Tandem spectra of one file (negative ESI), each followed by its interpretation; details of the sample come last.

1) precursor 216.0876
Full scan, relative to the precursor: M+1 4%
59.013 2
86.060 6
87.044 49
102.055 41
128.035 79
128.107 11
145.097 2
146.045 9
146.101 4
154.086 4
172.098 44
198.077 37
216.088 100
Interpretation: Ion formula C9H14NO5-; adduct and structure open. Observed at 9.1 min.
Assigned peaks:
  86.060 C4H8NO-
  87.044 C4H7O2-
  102.055 C4H8NO2-
  128.035 C5H6NO3- (C4H8O2 lost)
  128.107 C7H14NO- (C2O4 lost)
  146.045 C5H8NO4- (C4H6O lost)
  172.098 C8H14NO3- (CO2 lost)
  198.077 C9H12NO4- (H2O lost)
  216.088 C9H14NO5- precursor

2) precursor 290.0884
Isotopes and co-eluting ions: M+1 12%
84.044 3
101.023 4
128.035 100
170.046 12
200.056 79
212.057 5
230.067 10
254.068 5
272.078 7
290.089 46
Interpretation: Ion formula C11H16NO8-; adduct and structure open. Class: Carboxylic acids and derivatives. Observed at 9.1 min.
Assigned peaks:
  128.035 C5H6NO3-
  170.046 C7H8NO4-
  200.056 C8H10NO5- (C3H6O3 lost)
  212.057 C9H10NO5- (C2H6O3 lost)
  230.067 C9H12NO6- (C2H4O2 lost)
  254.068 C11H12NO6- (2 H2O lost)
  272.078 C11H14NO7- (H2O lost)
  290.089 C11H16NO8- precursor

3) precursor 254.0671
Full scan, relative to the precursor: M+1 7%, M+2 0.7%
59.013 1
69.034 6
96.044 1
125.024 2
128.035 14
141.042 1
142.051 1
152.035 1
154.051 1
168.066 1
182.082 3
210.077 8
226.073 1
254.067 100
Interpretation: Likely formula C11H13NO6 ([M-H]-, ion C11H12NO6-). Observed at 9.5 min.
Chance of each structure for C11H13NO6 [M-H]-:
  2-[(2-methylfuran-3-carbonyl)amino]pentanedioic acid, Cc1occc1C(=O)NC(CCC(=O)O)C(=O)O: 16%
  something else: 84%
Assigned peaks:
  125.024 C6H5O3-
  128.035 C5H6NO3-
  142.051 C6H8NO3-
  152.035 C7H6NO3-
  154.051 C7H8NO3-
  182.082 C9H12NO3- (C2O3 lost)
  210.077 C10H12NO4- (CO2 lost)
  226.073 C10H12NO5- (CO lost)
  254.067 C11H12NO6- precursor

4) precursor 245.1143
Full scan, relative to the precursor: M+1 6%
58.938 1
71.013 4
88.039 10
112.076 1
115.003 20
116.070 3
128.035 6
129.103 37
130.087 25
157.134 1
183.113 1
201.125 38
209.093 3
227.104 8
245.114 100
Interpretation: Likely formula C10H18N2O5 ([M-H]-, ion C10H17N2O5-). Observed at 9.6 min.
Chance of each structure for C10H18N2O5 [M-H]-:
  Ile-Asp, CCC(C)C(N)C(=O)NC(CC(=O)O)C(=O)O: 25%
  Leu-Asp, CC(C)CC(N)C(=O)NC(CC(=O)O)C(=O)O: 19%
  something else: 56%
Assigned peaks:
  88.039 C3H6NO2-
  115.003 C4H3O4-
  128.035 C5H6NO3-
  129.103 C6H13N2O-
  130.087 C6H12NO2-
  201.125 C9H17N2O3- (CO2 lost)
  209.093 C10H13N2O3- (2 H2O lost)
  227.104 C10H15N2O4- (H2O lost)
  245.114 C10H17N2O5- precursor

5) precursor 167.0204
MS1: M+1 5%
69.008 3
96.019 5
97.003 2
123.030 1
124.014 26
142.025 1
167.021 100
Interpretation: Neutral formula C5H4N4O3 ([M-H]-); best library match Uric acid, SMILES O=c1[nH]c(=O)c2[nH]c(=O)[nH]c2[nH]1. Observed at 9.7 min.
Assigned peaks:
  124.014 C4H2N3O2- (HNCO lost)
  167.021 C5H3N4O3- precursor

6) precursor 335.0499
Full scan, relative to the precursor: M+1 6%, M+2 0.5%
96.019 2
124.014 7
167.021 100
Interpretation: Ion formula C10H7N8O6-; adduct and structure open. Observed at 9.7 min.
Assigned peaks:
  167.021 C5H3N4O3-

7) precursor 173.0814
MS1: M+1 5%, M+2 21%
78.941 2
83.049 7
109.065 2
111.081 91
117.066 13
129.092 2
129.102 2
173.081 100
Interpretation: Putatively Suberic acid (C8H14O4, [M-H]-): O=C(O)CCCCCCC(=O)O. Observed at 9.7 min.
Assigned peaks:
  111.081 C7H11O- (CH2O3 lost)
  129.092 C7H13O2- (CO2 lost)
  173.081 C8H13O4- precursor

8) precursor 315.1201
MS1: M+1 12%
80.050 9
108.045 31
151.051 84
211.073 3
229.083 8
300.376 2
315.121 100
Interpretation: Ion formula C13H19N2O7-; adduct and structure open. Observed at 9.8 min.
Assigned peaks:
  108.045 C6H6NO-
  151.051 C7H7N2O2-
  229.083 C9H13N2O5- (C4H6O2 lost)
  315.121 C13H19N2O7- precursor

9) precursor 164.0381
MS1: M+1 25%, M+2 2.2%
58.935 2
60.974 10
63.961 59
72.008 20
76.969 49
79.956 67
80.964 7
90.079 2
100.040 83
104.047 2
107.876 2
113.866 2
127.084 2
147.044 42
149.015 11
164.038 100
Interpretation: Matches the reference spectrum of Methionine sulfoxide. Formula C5H11NO3S, ion [M-H]-, structure CS(=O)CCC(N)C(=O)O. Observed at 10.0 min.
Assigned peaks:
  72.008 C2H2NO2- (C3H8OS lost)
  100.040 C4H6NO2- (*CCC(N)C(=O)O)
  164.038 C5H10NO3S- precursor

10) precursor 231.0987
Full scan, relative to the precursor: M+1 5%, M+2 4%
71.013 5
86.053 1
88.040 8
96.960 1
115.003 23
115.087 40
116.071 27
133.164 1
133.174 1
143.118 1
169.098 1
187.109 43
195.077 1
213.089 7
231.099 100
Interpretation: Ion formula C9H15N2O5-; adduct and structure open. Observed at 10.7 min.
Assigned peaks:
  88.040 C3H6NO2-
  115.003 C4H3O4-
  115.087 C5H11N2O-
  116.071 C5H10NO2-
  187.109 C8H15N2O3- (CO2 lost)
  213.089 C9H13N2O4- (H2O lost)
  231.099 C9H15N2O5- precursor

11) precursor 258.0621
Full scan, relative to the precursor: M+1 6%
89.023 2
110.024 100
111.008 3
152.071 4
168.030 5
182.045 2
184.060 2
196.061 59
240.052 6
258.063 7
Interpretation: C10H12NO7- fits the precursor and fragments; [M-H]- of C10H13NO7. Structure not assigned. Observed at 10.8 min.
Assigned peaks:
  110.024 C5H4NO2-
  168.030 C7H6NO4- (C3H6O3 lost)
  196.061 C9H10NO4- (CH2O3 lost)
  240.052 C10H10NO6- (H2O lost)
  258.063 C10H12NO7- precursor

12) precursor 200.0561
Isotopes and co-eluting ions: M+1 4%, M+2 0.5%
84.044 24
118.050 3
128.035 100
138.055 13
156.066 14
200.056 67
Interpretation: Likely formula C8H11NO5 ([M-H]-, ion C8H10NO5-). Observed at 10.8 min.
Chance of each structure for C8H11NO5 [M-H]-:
  1-(1-carboxyethyl)-5-oxopyrrolidine-2-carboxylic acid, CC(C(=O)O)N1C(=O)CCC1C(=O)O: 13%
  1-(2-carboxyethyl)-5-oxopyrrolidine-2-carboxylic acid, O=C(O)CCN1C(=O)CCC1C(=O)O: 10%
  CC(O)C(=O)N1C(=O)CCC1C(=O)O (in silico): 8%
  something else: 69%
Assigned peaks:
  128.035 C5H6NO3- (C3H4O2 lost)
  138.055 C7H8NO2- (CH2O3 lost)
  156.066 C7H10NO3- (CO2 lost)
  200.056 C8H10NO5- precursor

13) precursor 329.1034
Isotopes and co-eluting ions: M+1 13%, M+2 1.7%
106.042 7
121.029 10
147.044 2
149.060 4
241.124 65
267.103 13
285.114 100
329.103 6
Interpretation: Likely formula C18H18O6 ([M-H]-, ion C18H17O6-). Observed at 10.8 min.
Chance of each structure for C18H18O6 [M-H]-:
  O=C(O)c1c(O)cccc1CCCCc1cccc(O)c1C(=O)O (in silico): 11%
  O=C(O)c1ccc(O)cc1CCCCc1cc(O)ccc1C(=O)O: 7%
  O=C(O)C(Cc1cccc(O)c1)C(Cc1cccc(O)c1)C(=O)O (in silico): 3%
  something else: 79%
Assigned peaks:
  241.124 C16H17O2- (C2O4 lost)
  267.103 C17H15O3- (CH2O3 lost)
  285.114 C17H17O4- (CO2 lost)
  329.103 C18H17O6- precursor

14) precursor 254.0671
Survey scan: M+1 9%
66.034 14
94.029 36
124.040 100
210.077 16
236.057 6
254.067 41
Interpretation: Likely formula C11H13NO6 ([M-H]-, ion C11H12NO6-). Observed at 10.8 min.
Chance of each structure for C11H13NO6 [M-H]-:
  O=Cc1ccc(CO)n1C(CCC(=O)O)C(=O)O (in silico): 19%
  2-(3-hydroxy-2-methyl-4-oxo-1-pyridinyl)pentanedioic acid, Cc1c(O)c(=O)ccn1C(CCC(=O)O)C(=O)O: 3%
  something else: 78%
Assigned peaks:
  124.040 C6H6NO2-
  210.077 C10H12NO4- (CO2 lost)
  236.057 C11H10NO5- (H2O lost)
  254.067 C11H12NO6- precursor

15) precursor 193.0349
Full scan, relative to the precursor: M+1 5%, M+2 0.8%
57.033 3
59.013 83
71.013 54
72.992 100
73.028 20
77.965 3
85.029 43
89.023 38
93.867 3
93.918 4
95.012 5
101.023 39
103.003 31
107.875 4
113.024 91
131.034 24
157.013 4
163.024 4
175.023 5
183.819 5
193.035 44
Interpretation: C6H10O7, [M-H]-: sorbosonic acid or an isomer (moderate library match). O=C(O)C(=O)C(O)C(O)C(O)CO The isomer Glucuronic acid (O=C(O)C1OC(O)C(O)C(O)C1O) fits about as well. Observed at 11.2 min.
Assigned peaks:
  103.003 C3H3O4- (C3H6O3 lost)
  113.024 C5H5O3- (CH4O4 lost)
  163.024 C5H7O6- (CH2O lost)
  193.035 C6H9O7- precursor

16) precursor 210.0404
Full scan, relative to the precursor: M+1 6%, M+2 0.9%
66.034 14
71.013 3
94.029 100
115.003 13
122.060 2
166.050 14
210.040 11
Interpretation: Likely formula C9H9NO5 ([M-H]-, ion C9H8NO5-). Observed at 11.4 min.
Chance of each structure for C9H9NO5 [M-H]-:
  O=Cc1cccn1C(CC(=O)O)C(=O)O (in silico): 19%
  something else: 81%
Assigned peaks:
  94.029 C5H4NO-
  115.003 C4H3O4- (C5H5NO lost)
  166.050 C8H8NO3- (CO2 lost)
  210.040 C9H8NO5- precursor

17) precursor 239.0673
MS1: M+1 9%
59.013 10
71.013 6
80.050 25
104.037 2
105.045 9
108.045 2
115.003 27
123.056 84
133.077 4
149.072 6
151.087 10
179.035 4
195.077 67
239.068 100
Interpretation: Best ion formula, uncertain: C10H11N2O5-. Observed at 12.1 min.
Assigned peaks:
  115.003 C4H3O4-
  123.056 C6H7N2O-
  133.077 C8H9N2-
  149.072 C8H9N2O- (C2H2O4 lost)
  151.087 C8H11N2O- (C2O4 lost)
  179.035 C9H7O4- (CH4N2O lost)
  195.077 C9H11N2O3- (CO2 lost)
  239.068 C10H11N2O5- precursor

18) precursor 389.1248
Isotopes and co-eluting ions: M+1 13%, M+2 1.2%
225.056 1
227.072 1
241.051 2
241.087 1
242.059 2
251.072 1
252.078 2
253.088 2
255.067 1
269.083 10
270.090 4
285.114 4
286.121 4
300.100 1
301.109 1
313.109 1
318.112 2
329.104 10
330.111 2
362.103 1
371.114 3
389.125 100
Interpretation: Ion formula C20H21O8-; adduct and structure open. Observed at 12.9 min.
Assigned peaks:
  225.056 C14H9O3-
  227.072 C14H11O3-
  241.051 C14H9O4-
  241.087 C15H13O3-
  242.059 C14H10O4-•
  251.072 C16H11O3-
  252.078 C16H12O3-•
  253.088 C16H13O3-
  255.067 C15H11O4-
  269.083 C16H13O4-
  270.090 C16H14O4-•
  285.114 C17H17O4-
  286.121 C17H18O4-•
  300.100 C17H16O5-•
  301.109 C17H17O5- (C3H4O3 lost)
  313.109 C18H17O5- (C2H4O3 lost)
  318.112 C17H18O6-•
  329.104 C18H17O6- (C2H4O2 lost)
  330.111 C18H18O6-•
  362.103 C18H18O8-•
  371.114 C20H19O7- (H2O lost)
  389.125 C20H21O8- precursor

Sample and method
Source: Homo sapiens
Instrument: Thermo Q Exactive HF hybrid Orbitrap
Material: feces
Clinical group: not peanut allergic (tolerant)
Run details: chromatography: HILIC; SeQuant ZIC-pHILIC (150 x 2.1 mm,5um); allergic infant: Tolerant 8 yrs
Study: Stool global metabolite levels in peanut allergy (Part 2)
